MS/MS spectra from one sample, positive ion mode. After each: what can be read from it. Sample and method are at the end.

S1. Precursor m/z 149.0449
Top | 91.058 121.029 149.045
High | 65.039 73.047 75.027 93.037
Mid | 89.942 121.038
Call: Unassigned. RT 309 s.

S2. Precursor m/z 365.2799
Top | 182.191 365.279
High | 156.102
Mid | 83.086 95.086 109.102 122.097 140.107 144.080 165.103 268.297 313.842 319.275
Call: The ion is C21H37N2O3+. (p = 0.99). RT 312 s.
Fragment ions: 365.279 = C21H37N2O3+ precursor; 319.275 = C20H35N2O+; 182.191 = C12H24N+; 165.103 = C9H13N2O+; 156.102 = C8H14NO2+; 144.080 = C10H10N+; 140.107 = C8H14NO+; 122.097 = C8H12N+; 109.102 = C8H13+; 95.086 = C7H11+; 83.086 = C6H11+

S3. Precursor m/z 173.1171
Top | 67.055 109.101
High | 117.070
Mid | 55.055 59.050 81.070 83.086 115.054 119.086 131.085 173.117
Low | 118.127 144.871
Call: The ion is C9H17O3+. (p = 1.00). RT 261 s.
Fragment ions: 173.117 = C9H17O3+ precursor; 119.086 = C9H11+; 109.101 = C8H13+; 83.086 = C6H11+; 81.070 = C6H9+; 67.055 = C5H7+; 59.050 = C3H7O+; 55.055 = C4H7+

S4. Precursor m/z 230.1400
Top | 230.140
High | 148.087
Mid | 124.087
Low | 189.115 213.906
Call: The ion is C12H16N5+. (p = 0.98). RT 494 s.
Fragment ions: 230.140 = C12H16N5+ precursor; 189.115 = C10H13N4+; 148.087 = C8H10N3+; 124.087 = C6H10N3+

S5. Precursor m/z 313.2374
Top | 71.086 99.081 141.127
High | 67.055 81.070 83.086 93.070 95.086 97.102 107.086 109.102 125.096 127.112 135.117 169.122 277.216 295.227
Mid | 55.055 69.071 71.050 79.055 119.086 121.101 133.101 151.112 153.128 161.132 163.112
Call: Level 3: related to FA 18:2;O, with +O (+15.9949 Da). 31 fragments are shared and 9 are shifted. That gives C18H32O4 ([M+H]+). Likely change: an extra oxygen (hydroxylated or oxidized form). The link is tentative. RT 268 s.
Fragment ions: 295.227 = C18H31O3+; 277.216 = C18H29O2+; 169.122 = C10H17O2+; 163.112 = C11H15O+; 161.132 = C12H17+; 153.128 = C10H17O+; 151.112 = C10H15O+; 135.117 = C10H15+; 133.101 = C10H13+; 127.112 = C8H15O+; 125.096 = C8H13O+; 121.101 = C9H13+; 119.086 = C9H11+; 109.102 = C8H13+; 107.086 = C8H11+; 99.081 = C6H11O+; 97.102 = C7H13+; 95.086 = C7H11+; 93.070 = C7H9+; 83.086 = C6H11+; 81.070 = C6H9+; 79.055 = C6H7+; 71.086 = C5H11+; 71.050 = C4H7O+; 69.071 = C5H9+; 67.055 = C5H7+; 55.055 = C4H7+

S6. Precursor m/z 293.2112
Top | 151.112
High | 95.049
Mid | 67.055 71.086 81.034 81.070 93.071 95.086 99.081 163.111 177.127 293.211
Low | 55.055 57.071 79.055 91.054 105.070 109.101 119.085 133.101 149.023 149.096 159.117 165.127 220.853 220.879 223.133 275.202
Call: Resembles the [M+H]+ spectrum of FA 18:3;O (m/z 295.2268); the precursor differs by -H2. 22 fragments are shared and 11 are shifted. Likely C18H28O3, observed as [M+H]+. The scaffold is a hypothesis. RT 332 s.
Fragment ions: 293.211 = C18H29O3+ precursor; 275.202 = C18H27O2+; 177.127 = C12H17O+; 163.111 = C11H15O+; 159.117 = C12H15+; 151.112 = C10H15O+; 149.096 = C10H13O+; 133.101 = C10H13+; 119.085 = C9H11+; 109.101 = C8H13+; 105.070 = C8H9+; 99.081 = C6H11O+; 95.086 = C7H11+; 95.049 = C6H7O+; 93.071 = C7H9+; 91.054 = C7H7+; 81.070 = C6H9+; 81.034 = C5H5O+; 79.055 = C6H7+; 71.086 = C5H11+; 67.055 = C5H7+; 57.071 = C4H9+; 55.055 = C4H7+

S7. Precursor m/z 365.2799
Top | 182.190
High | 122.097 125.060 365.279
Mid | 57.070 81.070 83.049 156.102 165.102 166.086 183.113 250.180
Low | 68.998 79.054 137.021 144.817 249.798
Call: The ion is C21H37N2O3+. (p = 0.94). RT 354 s.
Fragment ions: 365.279 = C21H37N2O3+ precursor; 250.180 = C15H24NO2+; 183.113 = C9H15N2O2+; 182.190 = C12H24N+; 166.086 = C9H12NO2+; 165.102 = C9H13N2O+; 156.102 = C8H14NO2+; 125.060 = C7H9O2+; 122.097 = C8H12N+; 83.049 = C5H7O+; 81.070 = C6H9+; 57.070 = C4H9+

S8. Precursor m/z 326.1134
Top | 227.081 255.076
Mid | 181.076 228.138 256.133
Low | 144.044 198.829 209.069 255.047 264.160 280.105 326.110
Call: C17H16N3O4+; most likely C17H15N3O4 as [M+H]+. No structure assigned. (p = 1.00). RT 256 s.
Fragment ions: 326.110 = C17H16N3O4+ precursor; 255.076 = C14H11N2O3+; 227.081 = C13H11N2O2+; 181.076 = C12H9N2+
Structure candidates for C17H15N3O4 [M+H]+, most likely first: CC(=O)c1nc(C(=O)NC(C)C(=O)O)cc2c1[nH]c1ccccc12 (in silico) 21%; not listed 79%

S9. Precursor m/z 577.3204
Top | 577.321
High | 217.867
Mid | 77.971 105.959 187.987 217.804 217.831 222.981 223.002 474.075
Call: Unknown. RT 424 s.

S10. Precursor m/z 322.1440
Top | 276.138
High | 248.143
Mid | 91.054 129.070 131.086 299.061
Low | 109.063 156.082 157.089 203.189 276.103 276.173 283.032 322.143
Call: C20H20NO3+; most likely C20H19NO3 as [M+H]+. No structure assigned. (p = 0.94). RT 282 s.
Fragment ions: 322.143 = C20H20NO3+ precursor; 276.138 = C19H18NO+; 248.143 = C18H18N+; 131.086 = C10H11+; 129.070 = C10H9+; 91.054 = C7H7+

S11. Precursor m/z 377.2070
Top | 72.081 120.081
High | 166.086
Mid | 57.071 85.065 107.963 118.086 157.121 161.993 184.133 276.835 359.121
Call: C20H29N2O5+; most likely C20H28N2O5 as [M+H]+. No structure assigned. Likely class: Carboxylic acids and derivatives. (p = 0.99). RT 289 s.
Fragment ions: 184.133 = C10H18NO2+; 120.081 = C8H10N+; 118.086 = C5H12NO2+; 85.065 = C5H9O+; 72.081 = C4H10N+; 57.071 = C4H9+

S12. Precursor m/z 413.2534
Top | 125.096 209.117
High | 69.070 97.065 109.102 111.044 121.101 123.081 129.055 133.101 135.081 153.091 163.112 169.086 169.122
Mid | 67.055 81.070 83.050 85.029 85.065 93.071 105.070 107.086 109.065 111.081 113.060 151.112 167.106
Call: C22H37O7+; most likely C22H36O7 as [M+H]+. No structure assigned. (p = 0.84). RT 279 s.
Fragment ions: 209.117 = C12H17O3+; 169.122 = C10H17O2+; 169.086 = C9H13O3+; 167.106 = C10H15O2+; 163.112 = C11H15O+; 153.091 = C9H13O2+; 151.112 = C10H15O+; 135.081 = C9H11O+; 133.101 = C10H13+; 129.055 = C6H9O3+; 125.096 = C8H13O+; 123.081 = C8H11O+; 121.101 = C9H13+; 113.060 = C6H9O2+; 111.081 = C7H11O+; 111.044 = C6H7O2+; 109.102 = C8H13+; 109.065 = C7H9O+; 107.086 = C8H11+; 105.070 = C8H9+; 97.065 = C6H9O+; 93.071 = C7H9+; 85.065 = C5H9O+; 85.029 = C4H5O2+; 83.050 = C5H7O+; 81.070 = C6H9+; 69.070 = C5H9+; 67.055 = C5H7+

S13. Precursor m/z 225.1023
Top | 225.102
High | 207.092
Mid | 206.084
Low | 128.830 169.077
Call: The ion is C14H13N2O+. (p = 1.00). RT 280 s.
Fragment ions: 225.102 = C14H13N2O+ precursor; 207.092 = C14H11N2+; 206.084 = C14H10N2+•; 169.077 = C11H9N2+

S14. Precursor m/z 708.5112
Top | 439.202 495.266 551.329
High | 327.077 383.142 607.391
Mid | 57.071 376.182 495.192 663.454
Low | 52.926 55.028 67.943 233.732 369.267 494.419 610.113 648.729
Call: Not annotated. RT 384 s.

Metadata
Listed for the study as a whole: Botrytis cinerea, Bacillus subtilis
Mass spectrometer: Q Exactive HF
Study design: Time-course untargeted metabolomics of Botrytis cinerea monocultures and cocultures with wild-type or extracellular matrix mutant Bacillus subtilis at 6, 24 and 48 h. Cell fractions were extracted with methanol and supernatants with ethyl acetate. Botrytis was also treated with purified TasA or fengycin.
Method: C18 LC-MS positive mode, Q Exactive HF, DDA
Data set: Botrytis-Bacillus - Interaction
Keywords: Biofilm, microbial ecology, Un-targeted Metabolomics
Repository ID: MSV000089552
